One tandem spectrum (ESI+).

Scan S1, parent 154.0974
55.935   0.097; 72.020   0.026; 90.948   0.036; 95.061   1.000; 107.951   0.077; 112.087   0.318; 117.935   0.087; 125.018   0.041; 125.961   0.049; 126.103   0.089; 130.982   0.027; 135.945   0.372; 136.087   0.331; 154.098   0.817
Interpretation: Ion C7H12N3O+, likely [M+H]+ of C7H11N3O; structure open. Confidence 0.99. tR 2.0 min.
Peak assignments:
m/z 95.061 C5H7N2+
m/z 112.087 C5H10N3+
m/z 126.103 C6H12N3+
m/z 136.087 C7H10N3+
m/z 154.098 C7H12N3O+ (precursor)
Ranked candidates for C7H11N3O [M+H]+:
N-Acetylhistamine, CC(=O)NCCc1c[nH]cn1: 24%
not listed: 76%

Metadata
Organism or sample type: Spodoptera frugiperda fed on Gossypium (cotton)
Instrument: Q Exactive
Preparation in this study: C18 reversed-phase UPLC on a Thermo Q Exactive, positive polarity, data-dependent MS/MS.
Material: larval midgut content
Method: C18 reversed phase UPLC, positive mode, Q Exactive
Study: Massive Cotton pos gutcontent faeces
